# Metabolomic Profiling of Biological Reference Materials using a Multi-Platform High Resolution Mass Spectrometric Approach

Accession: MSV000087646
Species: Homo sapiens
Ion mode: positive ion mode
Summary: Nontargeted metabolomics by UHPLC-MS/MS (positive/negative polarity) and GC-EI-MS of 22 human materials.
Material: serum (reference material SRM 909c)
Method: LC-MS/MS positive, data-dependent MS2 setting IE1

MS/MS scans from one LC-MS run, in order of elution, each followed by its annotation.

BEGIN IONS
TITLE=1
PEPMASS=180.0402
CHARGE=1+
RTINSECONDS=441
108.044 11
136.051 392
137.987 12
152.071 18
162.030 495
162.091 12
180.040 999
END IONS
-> Composition C7H6N3O3+; not identified further.
Fragment ions: m/z 180.040 C7H6N3O3+ precursor | m/z 162.030 C7H4N3O2+ (loss of H2O) | m/z 136.051 C6H6N3O+ (loss of CO2)

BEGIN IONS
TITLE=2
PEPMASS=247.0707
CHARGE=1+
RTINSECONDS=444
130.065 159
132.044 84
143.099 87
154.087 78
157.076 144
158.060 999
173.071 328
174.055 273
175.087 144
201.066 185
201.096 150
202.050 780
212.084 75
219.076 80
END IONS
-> C12H11N2O4+; most likely C12H10N2O4 as [M+H]+. No structure assigned.
Structure candidates for C12H10N2O4 [M+H]+, most likely first: O=C1NC2(C(=O)O)CCC(=O)N2c2ccccc21: 0.15 | other: 0.85
Fragment ions: m/z 219.076 C11H11N2O3+ (loss of CO) | m/z 202.050 C11H8NO3+ (loss of CH3NO) | m/z 201.066 C11H9N2O2+ (loss of CH2O2) | m/z 175.087 C10H11N2O+ (loss of C2O3) | m/z 174.055 C10H8NO2+ (loss of C2H3NO2) | m/z 173.071 C10H9N2O+ (loss of C2H2O3) | m/z 158.060 C10H8NO+ (loss of C2H3NO3) | m/z 157.076 C10H9N2+ (loss of C2H2O4) | m/z 132.044 C8H6NO+ (loss of C4H5NO3) | m/z 130.065 C9H8N+ (loss of C3H3NO4)

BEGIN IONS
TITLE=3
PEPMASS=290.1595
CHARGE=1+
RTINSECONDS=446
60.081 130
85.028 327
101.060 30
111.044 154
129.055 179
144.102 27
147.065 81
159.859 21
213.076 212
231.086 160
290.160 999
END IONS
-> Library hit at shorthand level: CAR 6:1;O2 | C13H23NO6 | [M+H]+. The places of the oxygens and of any double bond are not determined.
Fragment ions: m/z 290.160 C13H24NO6+ precursor | m/z 231.086 C10H15O6+ (loss of C3H9N) | m/z 213.076 C10H13O5+ (loss of C3H11NO) | m/z 144.102 C7H14NO2+ (loss of C6H10O4) | m/z 129.055 C6H9O3+ (loss of C7H15NO3) | m/z 111.044 C6H7O2+ (loss of C7H17NO4) | m/z 85.028 C4H5O2+ | m/z 60.081 C3H10N+

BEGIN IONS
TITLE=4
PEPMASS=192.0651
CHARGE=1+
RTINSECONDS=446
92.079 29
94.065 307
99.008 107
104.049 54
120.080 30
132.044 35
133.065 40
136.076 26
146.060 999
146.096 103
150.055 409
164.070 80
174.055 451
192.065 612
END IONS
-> C10H10NO3+; most likely C10H9NO3 as [M+H]+. No structure assigned.
Fragment ions: m/z 192.065 C10H10NO3+ precursor | m/z 174.055 C10H8NO2+ (loss of H2O) | m/z 164.070 C9H10NO2+ (loss of CO) | m/z 150.055 C8H8NO2+ (loss of C2H2O) | m/z 146.060 C9H8NO+ (loss of CH2O2) | m/z 133.065 C9H9O+ (loss of CHNO2) | m/z 104.049 C7H6N+ (loss of C3H4O3) | m/z 99.008 C4H3O3+ (loss of C6H7N) | m/z 94.065 C6H8N+ (loss of C4H2O3)

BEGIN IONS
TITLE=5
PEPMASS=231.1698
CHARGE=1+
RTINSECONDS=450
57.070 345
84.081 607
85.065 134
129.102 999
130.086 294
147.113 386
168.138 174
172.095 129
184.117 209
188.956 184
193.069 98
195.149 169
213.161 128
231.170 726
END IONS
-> C11H23N2O3+; most likely C11H22N2O3 as [M+H]+. No structure assigned.
Structure candidates for C11H22N2O3 [M+H]+, most likely first: 6-amino-2-(3-methylbutanoylamino)hexanoic acid, CC(C)CC(=O)NC(CCCCN)C(=O)O: 0.12 | Lys-C5:0, CCCCC(=O)NC(CCCCN)C(=O)O (in silico): 0.12 | 2-amino-6-(pentanoylamino)hexanoic acid, CCCCC(=O)NCCCCC(N)C(=O)O (in silico): 0.03 | other: 0.73
Fragment ions: m/z 231.170 C11H23N2O3+ precursor | m/z 213.161 C11H21N2O2+ (loss of H2O) | m/z 195.149 C11H19N2O+ (loss of 2 H2O) | m/z 168.138 C10H18NO+ (loss of CH5NO2) | m/z 147.113 C6H15N2O2+ (loss of C5H8O) | m/z 130.086 C6H12NO2+ (loss of C5H11NO) | m/z 129.102 C6H13N2O+ (loss of C5H10O2) | m/z 85.065 C5H9O+ (loss of C6H14N2O2) | m/z 84.081 C5H10N+ (loss of C6H13NO3) | m/z 57.070 C4H9+ (loss of C7H14N2O3)

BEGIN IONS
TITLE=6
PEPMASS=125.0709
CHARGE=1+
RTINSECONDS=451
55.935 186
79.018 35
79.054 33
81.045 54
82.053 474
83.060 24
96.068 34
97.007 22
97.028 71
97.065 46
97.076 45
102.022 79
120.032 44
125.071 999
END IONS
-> Composition C6H9N2O+; not identified further.
Fragment ions: m/z 125.071 C6H9N2O+ precursor | m/z 97.076 C5H9N2+ (loss of CO) | m/z 83.060 C4H7N2+ (loss of C2H2O) | m/z 81.045 C4H5N2+ (loss of C2H4O) | m/z 79.018 C5H3O+ (loss of CH6N2)

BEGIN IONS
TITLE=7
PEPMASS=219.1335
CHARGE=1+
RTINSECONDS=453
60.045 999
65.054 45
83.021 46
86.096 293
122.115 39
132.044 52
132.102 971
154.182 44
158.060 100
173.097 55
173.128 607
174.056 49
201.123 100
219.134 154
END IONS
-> Putatively Serylleucine (C9H18N2O4, [M+H]+): CC(C)CC(NC(=O)C(N)CO)C(=O)O Stereochemistry is not determined.
Fragment ions: m/z 219.134 C9H19N2O4+ precursor | m/z 201.123 C9H17N2O3+ (loss of H2O) | m/z 173.128 C8H17N2O2+ (loss of CH2O2) | m/z 132.102 C6H14NO2+ (loss of C3H5NO2) | m/z 86.096 C5H12N+ (loss of C4H7NO4) | m/z 60.045 C2H6NO+ (loss of C7H13NO3)

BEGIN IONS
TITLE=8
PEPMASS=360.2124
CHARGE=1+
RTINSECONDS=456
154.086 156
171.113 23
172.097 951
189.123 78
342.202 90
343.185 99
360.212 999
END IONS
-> Ion formula probably C16H30N3O6+.
Fragment ions: m/z 360.212 C16H30N3O6+ precursor | m/z 343.185 C16H27N2O6+ (loss of NH3) | m/z 342.202 C16H28N3O5+ (loss of H2O) | m/z 189.123 C8H17N2O3+ (loss of C8H13NO3) | m/z 172.097 C8H14NO3+ (loss of C8H16N2O3) | m/z 154.086 C8H12NO2+

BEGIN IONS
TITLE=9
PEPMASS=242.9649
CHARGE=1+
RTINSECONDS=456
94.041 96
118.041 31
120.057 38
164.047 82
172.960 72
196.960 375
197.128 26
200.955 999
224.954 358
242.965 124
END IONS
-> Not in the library, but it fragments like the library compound (O=C1CCc2ccc(O)cc2O1) offset by +77.9105 = +Br -H. Likely C9H7BrO3, observed as [M+H]+. Probably a brominated form; the site is not known. Treat the relationship as a lead only.
Fragment ions: m/z 242.965 C9H8BrO3+ precursor | m/z 224.954 C9H6BrO2+ (loss of H2O) | m/z 200.955 C7H6BrO2+ (loss of C2H2O) | m/z 196.960 C8H6BrO+ (loss of CH2O2) | m/z 172.960 C6H6BrO+ (loss of C3H2O2)

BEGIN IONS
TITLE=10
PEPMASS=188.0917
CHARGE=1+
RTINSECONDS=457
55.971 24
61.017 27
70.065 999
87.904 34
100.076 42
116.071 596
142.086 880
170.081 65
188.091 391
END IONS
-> C8H14NO4+; most likely C8H13NO4 as [M+H]+. No structure assigned.
Structure candidates for C8H13NO4 [M+H]+, most likely first: 3-hydroxypropionyl proline, O=C(O)C1CCCN1C(=O)CCO (in silico): 0.12 | other: 0.88
Fragment ions: m/z 188.091 C8H14NO4+ precursor | m/z 170.081 C8H12NO3+ (loss of H2O) | m/z 142.086 C7H12NO2+ (loss of CH2O2) | m/z 116.071 C5H10NO2+ (loss of C3H4O2) | m/z 100.076 C5H10NO+ (loss of C3H4O3) | m/z 70.065 C4H8N+ (loss of C4H6O4)

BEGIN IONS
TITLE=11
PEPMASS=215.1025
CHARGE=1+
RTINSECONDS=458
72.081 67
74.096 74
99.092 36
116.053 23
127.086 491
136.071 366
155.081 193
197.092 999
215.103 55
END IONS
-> C9H15N2O4+; most likely C9H14N2O4 as [M+H]+. No structure assigned.
Structure candidates for C9H14N2O4 [M+H]+, most likely first: Cairomycin A, CC(C)C1NC(=O)C(CC(=O)O)NC1=O: 0.10 | other: 0.90
Fragment ions: m/z 215.103 C9H15N2O4+ precursor | m/z 197.092 C9H13N2O3+ (loss of H2O) | m/z 155.081 C7H11N2O2+ (loss of C2H4O2) | m/z 127.086 C6H11N2O+ (loss of C3H4O3) | m/z 74.096 C4H12N+ (loss of C5H3NO4) | m/z 72.081 C4H10N+ (loss of C5H5NO4)

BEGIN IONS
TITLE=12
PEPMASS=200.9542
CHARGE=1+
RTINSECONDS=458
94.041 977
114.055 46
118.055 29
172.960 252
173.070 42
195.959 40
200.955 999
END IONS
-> C7H6BrO2+; most likely C7H5BrO2 as [M+H]+. No structure assigned.
Structure candidates for C7H5BrO2 [M+H]+, most likely first: 3-bromobenzoic acid, O=C(O)c1cccc(Br)c1: 0.16 | 3-bromo-6-methylcyclohexa-3,5-diene-1,2-dione, CC1=CC=C(Br)C(=O)C1=O: 0.08 | 2-bromo-5-hydroxybenzaldehyde, O=Cc1cc(O)ccc1Br: 0.07 | 3-bromo-4-methylcyclohexa-3,5-diene-1,2-dione, CC1=C(Br)C(=O)C(=O)C=C1: 0.07 | 4-bromobenzoic acid, O=C(O)c1ccc(Br)cc1: 0.07 | other: 0.55
Fragment ions: m/z 200.955 C7H6BrO2+ precursor | m/z 172.960 C6H6BrO+ (loss of CO) | m/z 94.041 C6H6O+•

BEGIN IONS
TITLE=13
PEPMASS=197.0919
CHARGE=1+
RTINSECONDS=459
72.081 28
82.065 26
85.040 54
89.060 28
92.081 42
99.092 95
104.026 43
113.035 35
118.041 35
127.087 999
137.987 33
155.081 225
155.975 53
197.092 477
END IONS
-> Composition C9H13N2O3+; not identified further.
Fragment ions: m/z 197.092 C9H13N2O3+ precursor | m/z 155.081 C7H11N2O2+ (loss of C2H2O) | m/z 127.087 C6H11N2O+ (loss of C3H2O2) | m/z 99.092 C5H11N2+ (loss of C4H2O3) | m/z 85.040 C3H5N2O+ (loss of C6H8O2)

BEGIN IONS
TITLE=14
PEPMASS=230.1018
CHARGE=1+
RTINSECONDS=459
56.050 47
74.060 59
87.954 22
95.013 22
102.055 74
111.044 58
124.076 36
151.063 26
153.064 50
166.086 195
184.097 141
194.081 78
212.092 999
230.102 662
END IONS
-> Composition C10H16NO5+; not identified further.
Fragment ions: m/z 230.102 C10H16NO5+ precursor | m/z 212.092 C10H14NO4+ (loss of H2O) | m/z 194.081 C10H12NO3+ (loss of 2 H2O) | m/z 184.097 C9H14NO3+ (loss of CH2O2) | m/z 166.086 C9H12NO2+ (loss of CH2O2 + H2O) | m/z 111.044 C6H7O2+ (loss of C4H9NO3) | m/z 102.055 C4H8NO2+ (loss of C6H8O3) | m/z 74.060 C3H8NO+ (loss of C7H8O4) | m/z 56.050 C3H6N+ (loss of C7H10O5)

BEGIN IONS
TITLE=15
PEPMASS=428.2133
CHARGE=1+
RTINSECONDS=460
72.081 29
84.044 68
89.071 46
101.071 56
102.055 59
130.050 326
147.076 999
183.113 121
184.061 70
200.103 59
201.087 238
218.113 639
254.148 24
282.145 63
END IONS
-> C18H30N5O7+; most likely C18H29N5O7 as [M+H]+. No structure assigned.
Structure candidates for C18H29N5O7 [M+H]+, most likely first: CC(NC(=O)C(NC(=O)C1CCC(=O)N1)C(C)C)C(=O)NC(CCC(N)=O)C(=O)O (in silico): 0.14 | other: 0.86
Fragment ions: m/z 282.145 C13H20N3O4+ (loss of C5H10N2O3) | m/z 218.113 C8H16N3O4+ | m/z 201.087 C8H13N2O4+ | m/z 200.103 C8H14N3O3+ | m/z 183.113 C9H15N2O2+ | m/z 147.076 C5H11N2O3+ | m/z 130.050 C5H8NO3+ | m/z 102.055 C4H8NO2+ | m/z 101.071 C4H9N2O+ | m/z 89.071 C3H9N2O+ | m/z 84.044 C4H6NO+

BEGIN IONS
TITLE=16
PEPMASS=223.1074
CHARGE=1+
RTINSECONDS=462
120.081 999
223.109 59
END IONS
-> C11H15N2O3+; most likely C11H14N2O3 as [M+H]+. No structure assigned.
Structure candidates for C11H14N2O3 [M+H]+, most likely first: Glycyl-phenylalanine, NCC(=O)NC(Cc1ccccc1)C(=O)O: 0.36 | other: 0.64
Fragment ions: m/z 223.109 C11H15N2O3+ precursor | m/z 120.081 C8H10N+ (loss of C3H5NO3)

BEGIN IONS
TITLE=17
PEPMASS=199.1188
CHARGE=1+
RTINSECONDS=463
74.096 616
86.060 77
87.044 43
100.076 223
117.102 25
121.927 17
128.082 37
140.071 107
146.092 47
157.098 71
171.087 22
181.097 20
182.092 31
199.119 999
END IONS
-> C8H15N4O2+; most likely C8H14N4O2 as [M+H]+. No structure assigned.
Fragment ions: m/z 199.119 C8H15N4O2+ precursor | m/z 182.092 C8H12N3O2+ (loss of NH3) | m/z 157.098 C7H13N2O2+ (loss of CH2N2) | m/z 146.092 C5H12N3O2+ (loss of C3H3N) | m/z 140.071 C7H10NO2+ (loss of CH5N3) | m/z 128.082 C5H10N3O+ (loss of C3H5NO) | m/z 100.076 C5H10NO+ (loss of C3H5N3O) | m/z 87.044 C4H7O2+ (loss of C4H8N4) | m/z 86.060 C4H8NO+ (loss of C4H7N3O) | m/z 74.096 C4H12N+ (loss of C4H3N3O2)

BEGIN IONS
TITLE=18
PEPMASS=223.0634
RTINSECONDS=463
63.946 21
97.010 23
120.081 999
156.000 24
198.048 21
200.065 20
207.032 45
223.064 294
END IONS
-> Unknown.

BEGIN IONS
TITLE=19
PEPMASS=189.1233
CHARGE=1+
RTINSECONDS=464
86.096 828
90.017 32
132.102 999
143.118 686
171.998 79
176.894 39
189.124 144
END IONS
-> C8H17N2O3+; most likely C8H16N2O3 as [M+H]+. No structure assigned.
Structure candidates for C8H16N2O3 [M+H]+, most likely first: Gly-Ile, CCC(C)C(NC(=O)CN)C(=O)O: 0.15 | Gly-Leu, CC(C)CC(NC(=O)CN)C(=O)O: 0.12 | other: 0.73
Fragment ions: m/z 189.124 C8H17N2O3+ precursor | m/z 143.118 C7H15N2O+ (loss of CH2O2) | m/z 132.102 C6H14NO2+ (loss of C2H3NO) | m/z 86.096 C5H12N+ (loss of C3H5NO3)

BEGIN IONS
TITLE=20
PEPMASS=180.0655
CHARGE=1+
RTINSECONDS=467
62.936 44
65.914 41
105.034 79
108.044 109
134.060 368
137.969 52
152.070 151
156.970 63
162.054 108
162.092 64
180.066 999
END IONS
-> C9H10NO3+; most likely C9H9NO3 as [M+H]+. No structure assigned.
Structure candidates for C9H9NO3 [M+H]+, most likely first: Adrenochrome, CN1CC(O)C2=CC(=O)C(=O)C=C21: 0.35 | O=C(O)CCC(=O)c1cccnc1: 0.04 | 6-cyclopropyl-4-oxo-1H-pyridine-2-carboxylic acid, O=C(O)c1cc(=O)cc(C2CC2)[nH]1: 0.03 | 8-hydroxy-1,2,3,4-tetrahydroquinoline-5,6-dione, O=C1C=C(O)C2=C(CCCN2)C1=O: 0.03 | other: 0.55
Fragment ions: m/z 180.066 C9H10NO3+ precursor | m/z 162.054 C9H8NO2+ (loss of H2O) | m/z 152.070 C8H10NO2+ (loss of CO) | m/z 134.060 C8H8NO+ (loss of CH2O2) | m/z 108.044 C6H6NO+ (loss of C3H4O2) | m/z 105.034 C7H5O+ (loss of C2H5NO2)
